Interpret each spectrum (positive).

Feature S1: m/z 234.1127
234.113=1000 [precursor] 128.071=990 [C6H10NO2+ (loss of C7H6O)] 107.049=834 [C7H7O+ (loss of C6H9NO2)] 77.040=59 [C6H5+ (loss of C7H11NO3)] 206.116=55 [C12H16NO2+ (loss of CO)] 203.070=30 120.954=29 177.094=26 159.082=21
Best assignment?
Ion formula C13H16NO3+; adduct and structure open. Eluted at 1.3 min.

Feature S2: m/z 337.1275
301.107=1000 [C17H17O5+ (loss of 2 H2O)] 283.095=425 [C17H15O4+ (loss of 3 H2O)] 255.100=414 [C16H15O3+ (loss of CH6O4)] 189.018=248 273.112=234 [C16H17O4+ (loss of CH2O2 + H2O)] 319.117=223 [C17H19O6+ (loss of H2O)] 175.040=157 [C10H7O3+ (loss of C7H14O4)] 189.056=103 [C11H9O3+ (loss of C6H12O4)] 217.049=94 [C12H9O4+ (loss of C5H12O3)] 265.087=94 [C17H13O3+ (loss of H8O4)] 159.116=72 [C12H15+ (loss of C5H6O7)] 257.118=68 [C16H17O3+ (loss of CH4O4)] 227.107=61 [C15H15O2+ (loss of C2H6O5)] 229.051=49 203.035=48 [C11H7O4+ (loss of C6H14O3)] 187.040=40 [C11H7O3+ (loss of C6H14O4)] 177.017=39 187.113=38 121.027=34 302.107=32 245.113=32 81.072=29 233.046=29 123.043=29 205.013=28 209.093=24 201.089=23 95.085=23 79.055=22 137.021=22 69.070=21 201.018=20 123.080=20
Identity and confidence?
Ion C17H21O7+, likely [M+H]+ of C17H20O7; structure open. Eluted at 2.0 min.

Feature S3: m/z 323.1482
287.128=1000 [C17H19O4+ (loss of 2 H2O)] 323.149=681 [precursor] 305.138=529 [C17H21O5+ (loss of H2O)] 269.118=155 [C17H17O3+ (loss of 3 H2O)] 259.132=100 [C16H19O3+ (loss of CH2O2 + H2O)] 193.051=99 [C10H9O4+ (loss of C7H14O2)] 175.040=56 [C10H7O3+ (loss of C7H16O3)] 277.140=38 217.049=34 203.104=27 203.070=26 109.101=22 187.038=21 288.127=21
Identity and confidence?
Ion C17H23O6+, likely [M+H]+ of C17H22O6; structure open. Eluted at 2.1 min.

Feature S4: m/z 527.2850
72.081=1000 [C4H10N+] 136.076=716 [C8H10NO+] 171.149=176 [C9H19N2O+] 119.049=89 [C8H7O+] 120.081=74 [C8H10N+] 91.055=39 166.086=24 137.077=23 335.185=21
What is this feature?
Ion formula C28H39N4O6+; adduct and structure open. Eluted at 2.1 min.

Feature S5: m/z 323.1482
287.129=1000 [C17H19O4+ (loss of 2 H2O)] 305.137=669 [C17H21O5+ (loss of H2O)] 323.148=619 [precursor] 269.117=188 [C17H17O3+ (loss of 3 H2O)] 175.037=111 [C10H7O3+ (loss of C7H16O3)] 259.134=106 [C16H19O3+ (loss of CH2O2 + H2O)] 241.120=87 [C16H17O2+ (loss of CH6O4)] 193.050=66 [C10H9O4+ (loss of C7H14O2)] 261.151=56 191.034=55 [C10H7O4+ (loss of C7H16O2)] 69.070=46 [C5H9+] 81.072=42 109.100=41 [C8H13+] 291.027=41 95.083=37 57.033=32 279.158=30 173.131=29 192.921=25 227.071=22
What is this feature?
Ion C17H23O6+, likely [M+H]+ of C17H22O6; structure open. Eluted at 2.1 min.

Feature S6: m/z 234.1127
107.049=1000 [C7H7O+ (loss of C6H9NO2)] 77.039=380 [C6H5+ (loss of C7H11NO3)] 44.049=118 [C2H6N+ (loss of C11H10O3)] 79.055=107 [C6H7+ (loss of C7H9NO3)] 128.073=74 91.052=44 [C7H7+ (loss of C6H9NO3)] 89.039=32 125.977=22
What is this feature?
Ion C13H16NO3+, likely [M+H]+ of C13H15NO3; structure open. Eluted at 1.4 min.

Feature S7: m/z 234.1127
234.113=1000 [precursor] 128.070=800 [C6H10NO2+ (loss of C7H6O)] 107.050=631 [C7H7O+ (loss of C6H9NO2)] 159.079=54 [C11H11O+ (loss of C2H5NO2)] 206.119=46 [C12H16NO2+ (loss of CO)] 147.078=21 97.030=20
What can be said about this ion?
Ion formula C13H16NO3+; adduct and structure open. Eluted at 1.4 min.

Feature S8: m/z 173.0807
85.066=1000 [C5H9O+ (loss of C3H4O3)] 109.066=368 [C7H9O+ (loss of CH2O2 + H2O)] 127.076=364 [C7H11O2+ (loss of CH2O2)] 96.962=256 101.940=196 113.060=181 [C6H9O2+ (loss of C2H4O2)] 81.070=152 [C6H9+ (loss of C2H4O4)] 137.061=111 [C8H9O2+ (loss of 2 H2O)] 155.069=109 [C8H11O3+ (loss of H2O)] 79.055=90 [C6H7+ (loss of C2H6O4)] 55.934=71 67.055=50 [C5H7+ (loss of C3H6O4)] 141.055=47 [C7H9O3+ (loss of CH4O)] 129.013=46 80.913=42 110.956=41 95.049=41 [C6H7O+ (loss of C2H6O3)] 113.965=39 102.944=38 145.065=32 132.006=25 141.002=25 83.048=24 154.978=23
Identity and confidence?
Ion C8H13O4+, likely [M+H]+ of C8H12O4; structure open. Eluted at 0.9 min.

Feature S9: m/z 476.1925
213.102=1000 [C13H13N2O+] 185.107=146 [C12H13N2+] 228.077=114 [C12H10N3O2+] 458.181=94 [C25H24N5O4+ (loss of H2O)] 440.172=76 [C25H22N5O3+ (loss of 2 H2O)] 246.087=45 [C12H12N3O3+] 146.061=21 156.068=20
Best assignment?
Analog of Scequinadoline I (CC(C)C1(O)NC(=O)C(CC2(O)c3ccccc3N3C(=O)C(C)(C)NC32)n2c1nc1ccccc1c2=O); mass difference -28.0313, -C2H4. So [M+H]+ of C25H25N5O5. The formula is firmer than the structure. Eluted at 2.4 min.

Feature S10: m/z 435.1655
183.093=1000 [C12H11N2+] 243.115=994 167.072=377 185.106=309 [C12H13N2+] 147.057=297 [C8H7N2O+] 225.101=282 [C14H13N2O+] 182.095=282 [C13H12N+] 130.068=264 199.124=209 [C13H15N2+] 156.082=199 [C11H10N+] 158.097=185 [C11H12N+] 185.072=182 [C11H9N2O+] 197.105=157 [C13H13N2+] 58.066=144 [C3H8N+] 157.089=120 288.116=99 [C18H14N3O+ (loss of C5H9NO4)] 173.108=99 341.065=82 213.069=70 143.070=69 [C7H11O3+] 218.053=64 180.080=62 [C13H10N+] 144.081=61 [C10H10N+] 207.089=60 199.071=57 227.119=55 171.054=48 [C10H7N2O+] 168.081=30 [C12H10N+] 154.067=28 288.908=25 246.094=21 205.060=21 [C10H9N2O3+]
Best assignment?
C23H22N4O5, [M+H]+: Tryptoquivaline Q or an isomer (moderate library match). CC1(C)NC2N(C1=O)c1ccccc1C2(O)CC(C(=O)O)n1cnc2ccccc2c1=O. Compound class: Organoheterocyclic compounds / Diazanaphthalenes. Eluted at 2.2 min.

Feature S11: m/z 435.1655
271.109=1000 243.113=379 [C14H15N2O2+ (loss of C9H8N2O3)] 183.094=106 213.105=75 147.057=61 225.101=38 217.059=25 [C11H9N2O3+ from *CC(C(=O)O)n1cnc2ccccc2c1=O] 417.156=22 [C23H21N4O4+ (loss of H2O)]
Which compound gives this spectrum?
[M+H]+ of Tryptoquivaline Q (C23H22N4O5); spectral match. CC1(C)NC2N(C1=O)c1ccccc1C2(O)CC(C(=O)O)n1cnc2ccccc2c1=O. Eluted at 2.2 min.

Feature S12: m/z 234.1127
234.113=1000 [precursor] 128.071=954 [C6H10NO2+ (loss of C7H6O)] 107.049=850 [C7H7O+ (loss of C6H9NO2)] 100.075=48 [C5H10NO+ (loss of C8H6O2)] 169.899=41 159.080=27 147.045=26 134.965=22 150.091=20
Identity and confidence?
Ion formula C13H16NO3+; adduct and structure open. Eluted at 1.3 min.

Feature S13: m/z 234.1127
107.049=1000 [C7H7O+ (loss of C6H9NO2)] 234.113=943 [precursor] 128.070=797 [C6H10NO2+ (loss of C7H6O)] 57.033=97 [C3H5O+ (loss of C10H11NO2)] 216.094=79 147.081=77 [C10H11O+ (loss of C3H5NO2)] 108.051=66 140.067=43 179.106=37 97.993=30 128.096=22
What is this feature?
Ion formula C13H16NO3+; adduct and structure open. Eluted at 1.2 min.

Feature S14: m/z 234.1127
107.048=1000 [C7H7O+ (loss of C6H9NO2)] 77.039=185 [C6H5+ (loss of C7H11NO3)] 44.049=129 [C2H6N+ (loss of C11H10O3)] 79.055=108 [C6H7+ (loss of C7H9NO3)] 85.032=60 91.055=51 [C7H7+ (loss of C6H9NO3)] 55.017=49 [C3H3O+ (loss of C10H13NO2)] 42.033=43 [C2H4N+ (loss of C11H12O3)] 103.055=37 145.065=35 117.070=34 55.934=32 100.071=26 43.016=23 58.026=21 68.981=21 65.037=21
Which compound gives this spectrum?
Ion C13H16NO3+, likely [M+H]+ of C13H15NO3; structure open. Eluted at 1.2 min.

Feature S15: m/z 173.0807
41.038=1000 [C3H5+ (loss of C5H8O4)] 67.054=671 [C5H7+ (loss of C3H6O4)] 43.018=668 [C2H3O+ (loss of C6H10O3)] 79.055=483 [C6H7+ (loss of C2H6O4)] 53.039=438 [C4H5+ (loss of C4H8O4)] 85.066=425 [C5H9O+ (loss of C3H4O3)] 46.987=425 55.053=356 [C4H7+ (loss of C4H6O4)] 45.034=276 [C2H5O+ (loss of C6H8O3)] 102.943=246 78.966=211 55.934=197 77.037=190 [C6H5+ (loss of C2H8O4)] 56.965=187 56.048=168 80.975=130 55.944=125 65.038=125 [C5H5+ (loss of C3H8O4)]
Best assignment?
Ion C8H13O4+, likely [M+H]+ of C8H12O4; structure open. Eluted at 0.9 min.

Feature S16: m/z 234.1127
128.070=1000 [C6H10NO2+ (loss of C7H6O)] 107.049=985 [C7H7O+ (loss of C6H9NO2)] 234.113=729 [precursor] 129.076=76 157.007=49 57.033=36 206.115=33 150.095=31
What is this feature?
Ion formula C13H16NO3+; adduct and structure open. Eluted at 1.4 min.

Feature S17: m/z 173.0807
85.065=1000 [C5H9O+ (loss of C3H4O3)] 81.070=227 [C6H9+ (loss of C2H4O4)] 43.018=197 [C2H3O+ (loss of C6H10O3)] 95.049=185 [C6H7O+ (loss of C2H6O3)] 109.065=146 [C7H9O+ (loss of CH2O2 + H2O)] 95.968=116 71.048=88 [C4H7O+ (loss of C4H6O3)] 79.013=85 40.987=65 95.009=64 64.970=64 76.998=56 69.072=56 94.044=53 127.077=52 [C7H11O2+ (loss of CH2O2)] 56.942=43 108.977=43 144.079=41 76.979=34 41.039=33 55.934=30 96.963=25 137.061=24 80.947=21
Identity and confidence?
Ion C8H13O4+, likely [M+H]+ of C8H12O4; structure open. Eluted at 0.9 min.

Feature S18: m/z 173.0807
85.065=1000 [C5H9O+ (loss of C3H4O3)] 81.071=515 [C6H9+ (loss of C2H4O4)] 43.018=454 [C2H3O+ (loss of C6H10O3)] 67.054=332 [C5H7+ (loss of C3H6O4)] 56.965=223 76.998=207 68.999=192 57.033=166 [C3H5O+ (loss of C5H8O3)] 108.977=161 109.064=150 [C7H9O+ (loss of CH2O2 + H2O)] 113.059=122 [C6H9O2+ (loss of C2H4O2)] 58.970=120 96.959=90 79.013=84 87.940=76 136.932=69 124.971=60 95.049=56 [C6H7O+ (loss of C2H6O3)] 60.045=50 137.061=47 [C8H9O2+ (loss of 2 H2O)] 43.053=23 110.908=20
Best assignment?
Ion C8H13O4+, likely [M+H]+ of C8H12O4; structure open. Eluted at 0.9 min.

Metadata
Sample origin: Penicillium atrosanguineum
MS platform: 6545 Q-TOF LC/MS
This injection: strain: 34669; extract: diluted in acetonitrile; genotype: wild type; time: 11 days; medium: CY30
Title: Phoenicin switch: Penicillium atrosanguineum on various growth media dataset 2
Keywords: Penicillium, phoenicin
